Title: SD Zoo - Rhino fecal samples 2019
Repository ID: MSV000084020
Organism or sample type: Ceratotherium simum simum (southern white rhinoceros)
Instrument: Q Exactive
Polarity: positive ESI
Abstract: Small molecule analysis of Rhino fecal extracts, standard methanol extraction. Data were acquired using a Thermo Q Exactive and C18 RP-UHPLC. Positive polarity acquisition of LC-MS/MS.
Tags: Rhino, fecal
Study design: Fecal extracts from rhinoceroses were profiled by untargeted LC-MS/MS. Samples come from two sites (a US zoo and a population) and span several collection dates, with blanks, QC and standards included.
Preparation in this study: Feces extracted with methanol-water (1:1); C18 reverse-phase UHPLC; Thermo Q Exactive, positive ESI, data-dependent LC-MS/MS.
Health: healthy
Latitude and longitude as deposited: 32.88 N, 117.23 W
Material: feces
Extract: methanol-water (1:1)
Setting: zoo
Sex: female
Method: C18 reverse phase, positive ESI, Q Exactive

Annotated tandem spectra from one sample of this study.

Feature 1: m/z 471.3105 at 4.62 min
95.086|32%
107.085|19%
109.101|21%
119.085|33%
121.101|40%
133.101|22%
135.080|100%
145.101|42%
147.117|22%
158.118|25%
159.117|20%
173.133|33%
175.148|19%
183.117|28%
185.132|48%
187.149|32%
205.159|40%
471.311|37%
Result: Ion formula C29H43O5+; adduct and structure open.
Peaks:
471.311 = C29H43O5+ (precursor)
205.159 = C14H21O+
187.149 = C14H19+
185.132 = C14H17+
183.117 = C14H15+
175.148 = C13H19+
173.133 = C13H17+
159.117 = C12H15+
147.117 = C11H15+
145.101 = C11H13+
135.080 = C9H11O+
133.101 = C10H13+
121.101 = C9H13+
119.085 = C9H11+
109.101 = C8H13+
107.085 = C8H11+
95.086 = C7H11+

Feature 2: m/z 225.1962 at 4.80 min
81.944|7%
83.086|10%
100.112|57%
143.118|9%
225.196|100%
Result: Best structure, with high confidence: Dicyclohexylurea, O=C(NC1CCCCC1)NC1CCCCC1 (C13H24N2O, [M+H]+). Likely class: Organic carbonic acids and derivatives.
Peaks:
225.196 = C13H25N2O+ (precursor)
143.118 = C7H15N2O+ from *NC(=O)NC1CCCCC1
100.112 = C6H14N+ from *NC1CCCCC1
83.086 = C6H11+ from *C1CCCCC1
Structure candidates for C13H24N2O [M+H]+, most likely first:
0.98 Dicyclohexylurea, O=C(NC1CCCCC1)NC1CCCCC1
0.02 other

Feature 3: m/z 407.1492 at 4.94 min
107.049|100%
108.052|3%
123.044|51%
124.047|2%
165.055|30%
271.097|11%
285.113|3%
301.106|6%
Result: Best ion formula, uncertain: C24H23O6+.
Peaks:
301.106 = C17H17O5+
271.097 = C16H15O4+
165.055 = C9H9O3+
123.044 = C7H7O2+
107.049 = C7H7O+

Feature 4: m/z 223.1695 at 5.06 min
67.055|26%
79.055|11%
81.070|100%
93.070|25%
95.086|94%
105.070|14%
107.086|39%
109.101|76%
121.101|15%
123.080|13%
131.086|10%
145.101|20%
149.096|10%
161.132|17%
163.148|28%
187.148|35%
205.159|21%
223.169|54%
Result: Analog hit: 5-hydroxyculmorin | CC1(C)C(O)CCC2(C)C3C(O)CC2(C)C(O)C31 | [M+H-H2O]+ | delta -14.0157 | -CH2. That gives C14H23O2+. The link is tentative.
Peaks:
223.169 = C14H23O2+ (precursor)
205.159 = C14H21O+
187.148 = C14H19+
163.148 = C12H19+
161.132 = C12H17+
149.096 = C10H13O+
145.101 = C11H13+
123.080 = C8H11O+
121.101 = C9H13+
109.101 = C8H13+
107.086 = C8H11+
105.070 = C8H9+
95.086 = C7H11+
93.070 = C7H9+
81.070 = C6H9+
79.055 = C6H7+
67.055 = C5H7+

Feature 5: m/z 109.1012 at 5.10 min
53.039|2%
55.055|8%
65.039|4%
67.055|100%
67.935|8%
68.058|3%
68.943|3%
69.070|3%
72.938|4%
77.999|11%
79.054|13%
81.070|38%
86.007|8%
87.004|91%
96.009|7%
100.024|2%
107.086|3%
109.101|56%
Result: Ion formula C8H13+; adduct and structure open.
Peaks:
109.101 = C8H13+ (precursor)
81.070 = C6H9+
79.054 = C6H7+
67.055 = C5H7+
55.055 = C4H7+

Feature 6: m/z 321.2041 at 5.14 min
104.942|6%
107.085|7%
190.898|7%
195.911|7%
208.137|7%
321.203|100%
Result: Unassigned.

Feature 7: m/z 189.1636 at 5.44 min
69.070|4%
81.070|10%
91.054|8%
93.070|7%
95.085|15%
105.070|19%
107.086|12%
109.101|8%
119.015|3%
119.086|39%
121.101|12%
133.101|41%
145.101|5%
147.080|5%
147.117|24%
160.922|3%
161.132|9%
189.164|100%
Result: Ion formula C14H21+; adduct and structure open.
Peaks:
189.164 = C14H21+ (precursor)
161.132 = C12H17+
147.117 = C11H15+
145.101 = C11H13+
133.101 = C10H13+
121.101 = C9H13+
119.086 = C9H11+
109.101 = C8H13+
107.086 = C8H11+
105.070 = C8H9+
95.085 = C7H11+
93.070 = C7H9+
91.054 = C7H7+
81.070 = C6H9+
69.070 = C5H9+

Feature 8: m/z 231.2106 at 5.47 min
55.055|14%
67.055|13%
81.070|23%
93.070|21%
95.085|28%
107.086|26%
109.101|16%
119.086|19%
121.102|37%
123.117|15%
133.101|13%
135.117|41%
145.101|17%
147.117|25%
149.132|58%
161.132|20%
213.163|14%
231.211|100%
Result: Ion formula C17H27+; adduct and structure open.
Peaks:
231.211 = C17H27+ (precursor)
161.132 = C12H17+
149.132 = C11H17+
147.117 = C11H15+
145.101 = C11H13+
135.117 = C10H15+
133.101 = C10H13+
123.117 = C9H15+
121.102 = C9H13+
119.086 = C9H11+
109.101 = C8H13+
107.086 = C8H11+
95.085 = C7H11+
93.070 = C7H9+
81.070 = C6H9+
67.055 = C5H7+
55.055 = C4H7+
Structure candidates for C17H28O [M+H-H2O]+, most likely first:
0.05 OC1(C2CCC3CCCCC3C2)C2CCCCC21
0.05 8-(cyclohepten-1-yl)spiro[4.5]decan-8-ol, OC1(C2=CCCCCC2)CCC2(CCCC2)CC1
0.04 di(cycloocten-1-yl)methanol, OC(C1=CCCCCCC1)C1=CCCCCCC1
0.86 other

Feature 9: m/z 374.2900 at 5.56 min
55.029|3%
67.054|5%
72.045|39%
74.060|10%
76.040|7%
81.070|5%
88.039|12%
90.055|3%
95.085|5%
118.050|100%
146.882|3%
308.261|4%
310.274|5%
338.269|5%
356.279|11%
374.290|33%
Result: Likely formula C20H39NO5 ([M+H]+, ion C20H40NO5+).
Peaks:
374.290 = C20H40NO5+ (precursor)
356.279 = C20H38NO4+
338.269 = C20H36NO3+
310.274 = C19H36NO2+
118.050 = C4H8NO3+
95.085 = C7H11+
88.039 = C3H6NO2+
81.070 = C6H9+
76.040 = C2H6NO2+
74.060 = C3H8NO+
72.045 = C3H6NO+
67.054 = C5H7+

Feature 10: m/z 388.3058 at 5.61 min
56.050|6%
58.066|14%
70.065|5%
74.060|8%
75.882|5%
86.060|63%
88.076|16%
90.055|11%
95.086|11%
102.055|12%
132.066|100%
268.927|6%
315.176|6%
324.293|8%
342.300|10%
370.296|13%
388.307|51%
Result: Likely formula C21H41NO5 ([M+H]+, ion C21H42NO5+).
Peaks:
388.307 = C21H42NO5+ (precursor)
370.296 = C21H40NO4+
342.300 = C20H40NO3+
132.066 = C5H10NO3+
102.055 = C4H8NO2+
95.086 = C7H11+
90.055 = C3H8NO2+
88.076 = C4H10NO+
86.060 = C4H8NO+
74.060 = C3H8NO+
70.065 = C4H8N+
58.066 = C3H8N+
56.050 = C3H6N+

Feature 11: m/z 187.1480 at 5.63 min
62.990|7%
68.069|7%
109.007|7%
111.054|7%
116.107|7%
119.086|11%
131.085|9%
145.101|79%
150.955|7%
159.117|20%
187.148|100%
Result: Ion formula C14H19+; adduct and structure open.
Peaks:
187.148 = C14H19+ (precursor)
159.117 = C12H15+
145.101 = C11H13+
131.085 = C10H11+
119.086 = C9H11+

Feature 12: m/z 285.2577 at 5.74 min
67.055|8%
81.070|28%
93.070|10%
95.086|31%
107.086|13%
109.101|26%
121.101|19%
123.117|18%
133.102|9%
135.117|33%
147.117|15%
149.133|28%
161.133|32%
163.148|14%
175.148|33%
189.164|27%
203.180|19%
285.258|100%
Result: Ion formula C21H33+; adduct and structure open. Likely class: Steroids and steroid derivatives.
Peaks:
285.258 = C21H33+ (precursor)
203.180 = C15H23+
189.164 = C14H21+
175.148 = C13H19+
163.148 = C12H19+
161.133 = C12H17+
149.133 = C11H17+
147.117 = C11H15+
135.117 = C10H15+
133.102 = C10H13+
123.117 = C9H15+
121.101 = C9H13+
109.101 = C8H13+
107.086 = C8H11+
95.086 = C7H11+
93.070 = C7H9+
81.070 = C6H9+
67.055 = C5H7+
Structure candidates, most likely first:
0.41 pregnanediol, CC(O)C1CCC2C3CCC4CC(O)CCC4(C)C3CCC12C as [M+H-2H2O]+
0.04 5alpha-pregnene-3beta-ol, C=CC1CCC2C3CCC4CC(O)CCC4(C)C3CCC12C as [M+H-H2O]+
0.55 other

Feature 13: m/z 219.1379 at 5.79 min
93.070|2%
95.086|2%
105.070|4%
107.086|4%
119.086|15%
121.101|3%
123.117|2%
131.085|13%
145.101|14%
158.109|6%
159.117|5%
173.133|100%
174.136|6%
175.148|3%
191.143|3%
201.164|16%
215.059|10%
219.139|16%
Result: Ion formula C14H19O2+; adduct and structure open.
Peaks:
219.139 = C14H19O2+ (precursor)
173.133 = C13H17+
159.117 = C12H15+
145.101 = C11H13+
131.085 = C10H11+
119.086 = C9H11+
107.086 = C8H11+
105.070 = C8H9+

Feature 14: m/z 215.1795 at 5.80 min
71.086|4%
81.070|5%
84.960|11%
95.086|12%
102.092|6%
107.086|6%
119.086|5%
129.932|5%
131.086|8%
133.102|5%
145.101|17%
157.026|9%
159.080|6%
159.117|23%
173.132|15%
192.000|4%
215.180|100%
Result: Ion formula C16H23+; adduct and structure open.
Peaks:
215.180 = C16H23+ (precursor)
173.132 = C13H17+
159.117 = C12H15+
145.101 = C11H13+
133.102 = C10H13+
131.086 = C10H11+
119.086 = C9H11+
107.086 = C8H11+
95.086 = C7H11+
81.070 = C6H9+
71.086 = C5H11+

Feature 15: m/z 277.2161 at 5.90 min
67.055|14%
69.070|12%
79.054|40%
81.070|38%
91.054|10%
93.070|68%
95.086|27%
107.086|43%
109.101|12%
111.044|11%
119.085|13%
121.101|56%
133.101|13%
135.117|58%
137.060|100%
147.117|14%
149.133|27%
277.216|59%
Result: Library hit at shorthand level: FA 18:3;O | C18H30O3 | [M+H-H2O]+. The places of the oxygens and of any double bond are not determined. Class: fatty acid.
Peaks:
277.216 = C18H29O2+ (precursor)
149.133 = C11H17+
147.117 = C11H15+
137.060 = C8H9O2+
135.117 = C10H15+
133.101 = C10H13+
121.101 = C9H13+
119.085 = C9H11+
109.101 = C8H13+
107.086 = C8H11+
95.086 = C7H11+
93.070 = C7H9+
91.054 = C7H7+
81.070 = C6H9+
79.054 = C6H7+
69.070 = C5H9+
67.055 = C5H7+

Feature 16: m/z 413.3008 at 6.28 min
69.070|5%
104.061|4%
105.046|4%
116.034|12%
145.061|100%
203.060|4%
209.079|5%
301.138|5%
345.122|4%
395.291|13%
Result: Likely formula C22H40N2O5 ([M+H]+, ion C22H41N2O5+). Likely class: Carboxylic acids and derivatives.
Peaks:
395.291 = C22H39N2O4+
145.061 = C5H9N2O3+
116.034 = C4H6NO3+
69.070 = C5H9+

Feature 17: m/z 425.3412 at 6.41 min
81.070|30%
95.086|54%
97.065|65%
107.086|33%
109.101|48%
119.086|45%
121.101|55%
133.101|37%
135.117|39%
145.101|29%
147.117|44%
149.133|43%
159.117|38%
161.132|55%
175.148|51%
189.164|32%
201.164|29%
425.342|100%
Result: Ion formula C29H45O2+; adduct and structure open.
Peaks:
425.342 = C29H45O2+ (precursor)
201.164 = C15H21+
189.164 = C14H21+
175.148 = C13H19+
161.132 = C12H17+
159.117 = C12H15+
149.133 = C11H17+
147.117 = C11H15+
145.101 = C11H13+
135.117 = C10H15+
133.101 = C10H13+
121.101 = C9H13+
119.086 = C9H11+
109.101 = C8H13+
107.086 = C8H11+
97.065 = C6H9O+
95.086 = C7H11+
81.070 = C6H9+

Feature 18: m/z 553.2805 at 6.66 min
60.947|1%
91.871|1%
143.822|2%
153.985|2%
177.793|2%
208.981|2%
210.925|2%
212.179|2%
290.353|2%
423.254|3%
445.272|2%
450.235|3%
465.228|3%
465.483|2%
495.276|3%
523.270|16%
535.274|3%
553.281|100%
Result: No confident match or formula.

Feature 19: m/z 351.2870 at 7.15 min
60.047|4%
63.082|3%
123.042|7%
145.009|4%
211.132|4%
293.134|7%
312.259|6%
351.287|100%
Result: Unknown.

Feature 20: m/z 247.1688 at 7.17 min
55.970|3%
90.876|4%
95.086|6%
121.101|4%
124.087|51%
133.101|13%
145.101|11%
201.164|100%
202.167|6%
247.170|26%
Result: Ion formula C16H23O2+; adduct and structure open.
Peaks:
247.170 = C16H23O2+ (precursor)
201.164 = C15H21+
145.101 = C11H13+
133.101 = C10H13+
95.086 = C7H11+

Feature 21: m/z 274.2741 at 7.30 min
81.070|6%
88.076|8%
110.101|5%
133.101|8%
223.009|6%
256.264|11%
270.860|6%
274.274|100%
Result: Ion formula C16H36NO2+; adduct and structure open.
Peaks:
274.274 = C16H36NO2+ (precursor)
256.264 = C16H34NO+
88.076 = C4H10NO+
81.070 = C6H9+
Structure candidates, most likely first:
0.30 Palmitic acid, CCCCCCCCCCCCCCCC(=O)O as [M+NH4]+
0.11 Lauryldiethanolamine, CCCCCCCCCCCCN(CCO)CCO as [M+H]+
0.59 other

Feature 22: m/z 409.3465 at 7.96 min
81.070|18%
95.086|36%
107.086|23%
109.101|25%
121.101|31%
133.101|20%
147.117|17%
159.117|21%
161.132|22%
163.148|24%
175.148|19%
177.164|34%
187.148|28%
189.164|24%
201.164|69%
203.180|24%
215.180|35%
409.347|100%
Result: Ion formula C29H45O+; adduct and structure open.
Peaks:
409.347 = C29H45O+ (precursor)
215.180 = C16H23+
203.180 = C15H23+
201.164 = C15H21+
189.164 = C14H21+
187.148 = C14H19+
177.164 = C13H21+
175.148 = C13H19+
163.148 = C12H19+
161.132 = C12H17+
159.117 = C12H15+
147.117 = C11H15+
133.101 = C10H13+
121.101 = C9H13+
109.101 = C8H13+
107.086 = C8H11+
95.086 = C7H11+
81.070 = C6H9+

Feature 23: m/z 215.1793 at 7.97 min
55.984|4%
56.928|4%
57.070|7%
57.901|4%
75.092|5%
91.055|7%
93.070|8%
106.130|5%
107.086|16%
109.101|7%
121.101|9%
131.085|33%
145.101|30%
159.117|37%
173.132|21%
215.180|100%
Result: Ion formula C16H23+; adduct and structure open.
Peaks:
215.180 = C16H23+ (precursor)
173.132 = C13H17+
159.117 = C12H15+
145.101 = C11H13+
131.085 = C10H11+
121.101 = C9H13+
109.101 = C8H13+
107.086 = C8H11+
93.070 = C7H9+
91.055 = C7H7+
57.070 = C4H9+
